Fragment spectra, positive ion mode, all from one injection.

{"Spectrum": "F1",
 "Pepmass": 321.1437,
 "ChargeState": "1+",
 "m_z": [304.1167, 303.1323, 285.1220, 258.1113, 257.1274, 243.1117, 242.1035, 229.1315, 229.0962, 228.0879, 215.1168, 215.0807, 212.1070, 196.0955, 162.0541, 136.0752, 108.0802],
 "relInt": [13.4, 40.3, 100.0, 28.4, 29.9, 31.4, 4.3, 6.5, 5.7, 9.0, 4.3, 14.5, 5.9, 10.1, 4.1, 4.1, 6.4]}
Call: Best ion formula, uncertain: C16H21N2O5+. RT = 267 s

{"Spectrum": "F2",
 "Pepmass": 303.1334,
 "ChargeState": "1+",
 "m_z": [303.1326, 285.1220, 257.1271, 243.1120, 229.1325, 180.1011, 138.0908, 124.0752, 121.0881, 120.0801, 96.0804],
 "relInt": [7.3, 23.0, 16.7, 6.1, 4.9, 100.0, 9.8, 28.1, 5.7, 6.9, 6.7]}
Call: Ion formula C16H19N2O4+; adduct and structure open. RT = 268 s

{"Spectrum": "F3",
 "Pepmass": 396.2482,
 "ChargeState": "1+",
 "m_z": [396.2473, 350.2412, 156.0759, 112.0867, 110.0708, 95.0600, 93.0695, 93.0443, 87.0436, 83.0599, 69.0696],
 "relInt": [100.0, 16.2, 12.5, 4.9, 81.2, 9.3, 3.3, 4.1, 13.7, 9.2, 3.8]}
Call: Likely formula C20H33N3O5 ([M+H]+, ion C20H34N3O5+). Class: Carboxylic acids and derivatives. RT = 275 s.
Possible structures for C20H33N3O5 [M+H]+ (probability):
  0.20 O=C(O)CCCCCCCCCCCCC(=O)NC(Cc1cnc[nH]1)C(=O)O (in silico)
  0.80 something else

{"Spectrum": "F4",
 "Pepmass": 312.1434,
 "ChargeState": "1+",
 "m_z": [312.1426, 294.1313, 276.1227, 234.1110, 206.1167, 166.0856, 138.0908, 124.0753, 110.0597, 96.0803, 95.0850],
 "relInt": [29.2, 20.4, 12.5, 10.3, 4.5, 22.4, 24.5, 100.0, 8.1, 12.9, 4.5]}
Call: Ion formula C15H22NO6+; adduct and structure open. RT = 270 s

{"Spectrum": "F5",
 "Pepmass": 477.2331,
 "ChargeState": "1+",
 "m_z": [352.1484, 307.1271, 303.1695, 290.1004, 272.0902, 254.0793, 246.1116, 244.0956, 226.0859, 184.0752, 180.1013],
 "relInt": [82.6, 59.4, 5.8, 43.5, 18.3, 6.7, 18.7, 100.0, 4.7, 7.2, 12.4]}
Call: No annotation. RT = 272 s

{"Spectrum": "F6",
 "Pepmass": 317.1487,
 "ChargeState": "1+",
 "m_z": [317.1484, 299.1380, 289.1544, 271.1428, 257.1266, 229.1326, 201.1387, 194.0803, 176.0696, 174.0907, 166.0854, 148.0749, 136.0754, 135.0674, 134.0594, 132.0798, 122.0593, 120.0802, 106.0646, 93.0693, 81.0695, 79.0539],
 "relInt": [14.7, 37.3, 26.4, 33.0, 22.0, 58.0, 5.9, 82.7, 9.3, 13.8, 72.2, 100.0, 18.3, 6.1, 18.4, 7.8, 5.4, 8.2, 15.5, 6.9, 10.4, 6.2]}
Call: Likely formula C17H20N2O4 ([M+H]+, ion C17H21N2O4+). RT = 285 s.
Possible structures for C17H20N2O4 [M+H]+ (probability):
  0.13 Cc1c(C=O)[nH]c(Cc2[nH]c(C=O)c(C)c2CCC(=O)O)c1C (in silico)
  0.03 Cc1c(C=O)[nH]c(Cc2[nH]c(C=O)c(CCC(=O)O)c2C)c1C (in silico)
  0.84 something else

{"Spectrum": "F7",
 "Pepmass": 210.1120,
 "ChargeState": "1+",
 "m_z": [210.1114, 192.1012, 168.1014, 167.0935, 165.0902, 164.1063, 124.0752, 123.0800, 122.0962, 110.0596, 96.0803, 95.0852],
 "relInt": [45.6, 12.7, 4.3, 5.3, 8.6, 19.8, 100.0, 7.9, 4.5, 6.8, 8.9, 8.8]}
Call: Likely formula C11H15NO3 ([M+H]+, ion C11H16NO3+). RT = 276 s

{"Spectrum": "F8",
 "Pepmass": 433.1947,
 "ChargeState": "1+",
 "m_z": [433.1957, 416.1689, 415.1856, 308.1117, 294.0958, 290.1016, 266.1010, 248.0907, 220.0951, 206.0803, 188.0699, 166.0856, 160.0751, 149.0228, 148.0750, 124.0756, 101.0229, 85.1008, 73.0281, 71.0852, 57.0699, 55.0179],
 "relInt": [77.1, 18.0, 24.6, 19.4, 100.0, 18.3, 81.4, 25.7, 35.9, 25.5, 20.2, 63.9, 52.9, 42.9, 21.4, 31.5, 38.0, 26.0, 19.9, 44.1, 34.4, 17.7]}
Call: Ion formula C22H29N2O7+; adduct and structure open. RT = 308 s

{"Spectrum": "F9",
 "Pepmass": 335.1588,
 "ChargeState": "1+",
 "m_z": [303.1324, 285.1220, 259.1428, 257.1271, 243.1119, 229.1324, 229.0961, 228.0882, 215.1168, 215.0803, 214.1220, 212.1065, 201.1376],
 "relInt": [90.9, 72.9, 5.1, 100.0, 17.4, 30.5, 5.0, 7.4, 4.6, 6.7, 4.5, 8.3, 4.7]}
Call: Fragments: 303.1324 C16H19N2O4+, 285.1220 C16H17N2O3+, 257.1271 C15H17N2O2+, 229.1324 C14H17N2O+. Likely formula C17H22N2O5 ([M+H]+, ion C17H23N2O5+). RT = 291 s

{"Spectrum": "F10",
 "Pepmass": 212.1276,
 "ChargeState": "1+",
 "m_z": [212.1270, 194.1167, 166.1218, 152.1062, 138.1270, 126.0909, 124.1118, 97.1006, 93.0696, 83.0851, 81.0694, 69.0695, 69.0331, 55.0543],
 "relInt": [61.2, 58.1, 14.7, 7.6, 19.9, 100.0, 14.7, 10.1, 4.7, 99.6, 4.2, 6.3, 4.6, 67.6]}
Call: Fragments: 194.1167 C11H16NO2+, 126.0909 C7H12NO+, 83.0851 C6H11+, 55.0543 C4H7+. Ion formula C11H18NO3+; adduct and structure open. RT = 287 s

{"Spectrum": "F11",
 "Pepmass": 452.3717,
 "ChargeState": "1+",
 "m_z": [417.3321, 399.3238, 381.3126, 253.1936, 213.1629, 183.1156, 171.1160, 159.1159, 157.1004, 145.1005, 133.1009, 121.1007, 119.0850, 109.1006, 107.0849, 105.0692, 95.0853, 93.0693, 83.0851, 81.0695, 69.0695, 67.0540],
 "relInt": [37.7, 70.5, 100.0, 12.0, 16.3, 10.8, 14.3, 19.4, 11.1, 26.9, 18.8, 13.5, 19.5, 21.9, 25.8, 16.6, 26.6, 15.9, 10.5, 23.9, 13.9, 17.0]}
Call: Assigned ions: 417.3321 C27H45O3+, 399.3238 C27H43O2+, 381.3126 C27H41O+. Ion formula C27H50NO4+; adduct and structure open. Class: Steroids and steroid derivatives. RT = 344 s

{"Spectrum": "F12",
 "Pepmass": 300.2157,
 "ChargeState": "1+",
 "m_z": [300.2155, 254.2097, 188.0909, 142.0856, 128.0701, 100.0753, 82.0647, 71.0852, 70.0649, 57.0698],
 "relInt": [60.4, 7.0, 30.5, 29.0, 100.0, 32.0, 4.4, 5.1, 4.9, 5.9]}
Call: Assigned ions: 128.0701 C6H10NO2+, 100.0753 C5H10NO+. Likely formula C16H29NO4 ([M+H]+, ion C16H30NO4+). RT = 330 s.
Possible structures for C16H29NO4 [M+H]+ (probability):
  0.22 4-(2-ethylhexoxy)-4-oxo-2-pyrrolidin-1-ylbutanoic acid, CCCCC(CC)COC(=O)CC(C(=O)O)N1CCCC1
  0.08 CCCCC(CC)COC(=O)CCN1CCCC1C(=O)O (in silico)
  0.70 something else

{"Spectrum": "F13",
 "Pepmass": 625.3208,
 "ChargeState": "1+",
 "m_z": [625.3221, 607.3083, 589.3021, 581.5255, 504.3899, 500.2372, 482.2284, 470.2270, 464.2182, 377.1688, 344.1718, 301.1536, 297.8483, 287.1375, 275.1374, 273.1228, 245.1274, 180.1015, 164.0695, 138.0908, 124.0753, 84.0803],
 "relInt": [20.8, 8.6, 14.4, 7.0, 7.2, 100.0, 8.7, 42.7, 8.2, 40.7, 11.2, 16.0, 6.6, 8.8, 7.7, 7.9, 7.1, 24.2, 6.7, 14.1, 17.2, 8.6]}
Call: Main product ions: 500.2372 C26H34N3O7+, 470.2270 C25H32N3O6+, 377.1688 C19H25N2O6+, 180.1015 C10H14NO2+. Likely formula C33H44N4O8 ([M+H]+, ion C33H45N4O8+). Class: Tetrapyrroles and derivatives. RT = 296 s

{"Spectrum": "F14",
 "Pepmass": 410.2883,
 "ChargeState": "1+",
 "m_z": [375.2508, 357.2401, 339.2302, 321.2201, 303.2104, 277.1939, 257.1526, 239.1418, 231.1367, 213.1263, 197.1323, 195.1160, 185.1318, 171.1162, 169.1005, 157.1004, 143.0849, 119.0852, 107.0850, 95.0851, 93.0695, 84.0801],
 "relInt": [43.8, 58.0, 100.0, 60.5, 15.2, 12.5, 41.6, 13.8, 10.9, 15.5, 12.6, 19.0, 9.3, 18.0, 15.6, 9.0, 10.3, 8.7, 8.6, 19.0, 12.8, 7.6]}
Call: Likely formula C23H36O5 ([M+NH4]+, ion C23H40NO5+). Class: Steroids and steroid derivatives. RT = 326 s.
Possible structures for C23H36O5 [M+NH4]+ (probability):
  0.48 CC(CC(=O)O)C1CCC2C3C(=O)CC4CC(O)CCC4(C)C3CC(O)C12C
  0.05 CC12CCC(O)CC1CC(=O)C1C2CC(O)C2(C)C(CCCC(=O)O)CCC12
  0.04 CC(CCC(=O)O)C1CCC2C3C(O)CC4CC(O)CCC4(C)C3CC3OC312
  0.43 something else

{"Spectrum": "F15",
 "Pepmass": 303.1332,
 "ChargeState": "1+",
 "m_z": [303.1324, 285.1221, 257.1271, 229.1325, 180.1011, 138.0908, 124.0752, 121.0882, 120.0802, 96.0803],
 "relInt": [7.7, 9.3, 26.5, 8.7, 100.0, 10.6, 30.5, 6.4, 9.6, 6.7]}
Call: Ion formula C16H19N2O4+; adduct and structure open. RT = 288 s

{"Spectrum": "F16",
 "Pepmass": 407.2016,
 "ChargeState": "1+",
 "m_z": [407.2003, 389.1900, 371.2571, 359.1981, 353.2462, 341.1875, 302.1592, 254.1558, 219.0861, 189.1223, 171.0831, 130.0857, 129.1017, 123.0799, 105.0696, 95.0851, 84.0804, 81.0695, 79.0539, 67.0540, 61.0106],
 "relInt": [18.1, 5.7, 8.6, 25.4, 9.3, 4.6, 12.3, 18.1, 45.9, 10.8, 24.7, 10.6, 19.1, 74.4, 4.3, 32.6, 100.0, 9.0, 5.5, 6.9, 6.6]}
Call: Assigned ions: 219.0861 C10H19OS2+, 123.0799 C8H11O+, 95.0851 C7H11+, 84.0804 C5H10N+. Likely formula C18H34N2O4S2 ([M+H]+, ion C18H35N2O4S2+). Class: Carboxylic acids and derivatives. RT = 324 s.
Possible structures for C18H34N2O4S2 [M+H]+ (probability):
  0.12 CSCCC(CCCCC(=O)NCCCCC(NC(C)=O)C(=O)O)SC (in silico)
  0.88 something else

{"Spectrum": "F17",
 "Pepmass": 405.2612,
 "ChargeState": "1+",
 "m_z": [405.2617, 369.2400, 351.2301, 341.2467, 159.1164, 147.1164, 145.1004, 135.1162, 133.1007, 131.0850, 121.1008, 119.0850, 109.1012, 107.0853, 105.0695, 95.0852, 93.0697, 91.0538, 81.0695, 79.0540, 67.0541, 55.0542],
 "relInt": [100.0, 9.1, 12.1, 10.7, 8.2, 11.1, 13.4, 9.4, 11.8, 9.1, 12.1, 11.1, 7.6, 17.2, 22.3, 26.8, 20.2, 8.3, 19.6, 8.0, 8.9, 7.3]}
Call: Fragments: 105.0695 C8H9+, 95.0852 C7H11+, 93.0697 C7H9+, 81.0695 C6H9+. Ion formula C24H37O5+; adduct and structure open. Class: Steroids and steroid derivatives. RT = 353 s

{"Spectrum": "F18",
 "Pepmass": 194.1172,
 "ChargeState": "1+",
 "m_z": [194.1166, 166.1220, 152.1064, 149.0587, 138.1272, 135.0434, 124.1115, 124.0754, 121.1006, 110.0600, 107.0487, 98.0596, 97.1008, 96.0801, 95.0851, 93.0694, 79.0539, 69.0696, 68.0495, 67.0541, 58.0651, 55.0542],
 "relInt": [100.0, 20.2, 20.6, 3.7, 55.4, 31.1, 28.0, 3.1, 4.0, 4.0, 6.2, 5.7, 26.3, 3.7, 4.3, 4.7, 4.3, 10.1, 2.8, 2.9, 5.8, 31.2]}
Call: Ion formula C11H16NO2+; adduct and structure open. RT = 274 s

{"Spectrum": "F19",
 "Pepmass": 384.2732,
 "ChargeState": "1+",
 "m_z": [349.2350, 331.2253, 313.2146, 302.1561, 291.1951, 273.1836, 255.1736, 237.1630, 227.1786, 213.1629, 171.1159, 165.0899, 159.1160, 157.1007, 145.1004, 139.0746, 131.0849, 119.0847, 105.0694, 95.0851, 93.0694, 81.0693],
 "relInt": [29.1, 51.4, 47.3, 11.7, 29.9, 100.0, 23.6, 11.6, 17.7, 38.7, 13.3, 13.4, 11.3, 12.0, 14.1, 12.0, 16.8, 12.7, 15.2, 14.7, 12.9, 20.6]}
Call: Peaks explained: 349.2350 C21H33O4+, 331.2253 C21H31O3+, 313.2146 C21H29O2+, 291.1951 C18H27O3+, 273.1836 C18H25O2+, 255.1736 C18H23O+. Likely formula C21H34O5 ([M+NH4]+, ion C21H38NO5+). RT = 301 s.
Possible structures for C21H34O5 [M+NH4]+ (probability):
  0.13 CC12CCC(O)CC1CCC1C2C(O)CC2(C)C1CCC2(O)C(=O)CO
  0.10 CC1(CCC(=O)O)C(CC(=O)O)CCC2C1CCC1(C)C2CCC1(C)O
  0.04 CC12CCC(O)CC1CCC1C2C(O)CC2(C)C(CC(=O)O)CC(O)C12
  0.03 CC(=O)C1C(O)CC2C3CC(O)C4(O)CC(O)CCC4(C)C3CCC21C
  0.03 CC12CCC(O)CC1CCC1C2C(O)C(O)C2(C)C(CC(=O)O)CCC12
  0.67 something else

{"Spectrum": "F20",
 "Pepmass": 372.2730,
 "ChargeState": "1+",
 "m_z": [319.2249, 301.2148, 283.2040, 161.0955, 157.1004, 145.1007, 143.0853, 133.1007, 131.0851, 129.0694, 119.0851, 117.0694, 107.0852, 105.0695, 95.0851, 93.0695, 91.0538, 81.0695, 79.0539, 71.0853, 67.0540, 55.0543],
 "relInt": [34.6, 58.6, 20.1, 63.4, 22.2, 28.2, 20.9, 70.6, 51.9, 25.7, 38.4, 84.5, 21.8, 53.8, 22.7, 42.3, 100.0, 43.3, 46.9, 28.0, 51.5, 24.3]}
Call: Likely formula C20H34O5 ([M+NH4]+, ion C20H38NO5+). Class: Fatty Acyls. RT = 352 s.
Possible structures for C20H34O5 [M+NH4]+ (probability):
  0.36 13,14-dihydro-15-keto-PGF2alpha (LMFA03010027), CCCCCC(=O)CCC1C(O)CC(O)C1CC=CCCCC(=O)O
  0.64 something else

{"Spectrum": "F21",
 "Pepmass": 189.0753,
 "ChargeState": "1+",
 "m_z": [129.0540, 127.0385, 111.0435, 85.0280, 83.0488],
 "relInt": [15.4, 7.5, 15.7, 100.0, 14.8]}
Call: Main product ions: 129.0540 C6H9O3+, 111.0435 C6H7O2+, 85.0280 C4H5O2+. Ion formula C8H13O5+; adduct and structure open. RT = 269 s

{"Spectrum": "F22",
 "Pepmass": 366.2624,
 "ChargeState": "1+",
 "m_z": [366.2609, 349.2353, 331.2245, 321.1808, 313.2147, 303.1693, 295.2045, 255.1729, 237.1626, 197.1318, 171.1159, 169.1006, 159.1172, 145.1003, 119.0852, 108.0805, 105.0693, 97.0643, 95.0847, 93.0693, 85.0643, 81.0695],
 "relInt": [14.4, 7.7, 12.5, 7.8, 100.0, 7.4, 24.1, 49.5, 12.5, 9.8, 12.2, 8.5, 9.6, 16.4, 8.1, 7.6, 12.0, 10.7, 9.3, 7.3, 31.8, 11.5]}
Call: Main product ions: 313.2147 C21H29O2+, 255.1729 C18H23O+, 85.0643 C5H9O+. Ion formula C21H36NO4+; adduct and structure open. Class: Steroids and steroid derivatives. RT = 301 s

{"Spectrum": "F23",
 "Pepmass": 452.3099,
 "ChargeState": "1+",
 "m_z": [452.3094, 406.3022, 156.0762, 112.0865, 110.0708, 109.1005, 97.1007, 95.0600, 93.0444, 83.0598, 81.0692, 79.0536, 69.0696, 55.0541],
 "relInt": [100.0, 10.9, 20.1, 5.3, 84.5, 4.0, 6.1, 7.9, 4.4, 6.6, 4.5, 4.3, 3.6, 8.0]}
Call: Likely formula C24H41N3O5 ([M+H]+, ion C24H42N3O5+). Class: Carboxylic acids and derivatives. RT = 310 s.
Possible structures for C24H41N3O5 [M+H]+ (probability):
  0.09 O=C(O)CCCCCCCCCCCCCCCCC(=O)NC(Cc1cnc[nH]1)C(=O)O (in silico)
  0.05 O=C(CCCCCCCC1OC1CCCCCCCCO)NC(Cc1cnc[nH]1)C(=O)O (in silico)
  0.86 something else

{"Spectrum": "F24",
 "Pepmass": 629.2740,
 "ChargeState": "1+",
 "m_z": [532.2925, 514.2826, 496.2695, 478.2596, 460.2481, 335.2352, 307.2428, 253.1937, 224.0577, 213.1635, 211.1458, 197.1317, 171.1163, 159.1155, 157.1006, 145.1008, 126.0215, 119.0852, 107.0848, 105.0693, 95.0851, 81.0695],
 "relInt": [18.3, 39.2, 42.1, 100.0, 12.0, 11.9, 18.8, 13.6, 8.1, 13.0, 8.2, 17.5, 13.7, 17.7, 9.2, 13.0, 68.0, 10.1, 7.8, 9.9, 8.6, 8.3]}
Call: Likely formula C26H45NO11S2 ([M+NH4]+, ion C26H49N2O11S2+). Class: Steroids and steroid derivatives. RT = 294 s

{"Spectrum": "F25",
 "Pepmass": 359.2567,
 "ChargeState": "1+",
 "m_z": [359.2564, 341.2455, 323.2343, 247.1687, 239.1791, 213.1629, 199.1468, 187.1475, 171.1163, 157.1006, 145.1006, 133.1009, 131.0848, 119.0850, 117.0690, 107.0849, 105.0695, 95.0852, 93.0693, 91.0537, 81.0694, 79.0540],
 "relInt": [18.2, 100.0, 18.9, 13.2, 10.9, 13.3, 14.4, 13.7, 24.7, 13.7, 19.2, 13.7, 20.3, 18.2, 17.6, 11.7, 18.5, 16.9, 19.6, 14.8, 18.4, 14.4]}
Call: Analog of 9-acetyl-17-hydroxy-10,14-dimethyl-20-oxahexacyclo[11.9.0.0<2,10>.0<4,9>.0<14, 19>.0<19,21>]docosane (CC(=O)C12CCCCC1CC1C3CC4OC45CC(O)CCC5(C)C3CCC12C); mass difference -28.0313, -C2H4. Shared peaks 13, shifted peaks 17. Likely C23H34O3, observed as [M+H]+. Treat the relationship as a lead only. RT = 345 s

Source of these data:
Species: Mus musculus
Mass spectrometer: Q Exactive
Study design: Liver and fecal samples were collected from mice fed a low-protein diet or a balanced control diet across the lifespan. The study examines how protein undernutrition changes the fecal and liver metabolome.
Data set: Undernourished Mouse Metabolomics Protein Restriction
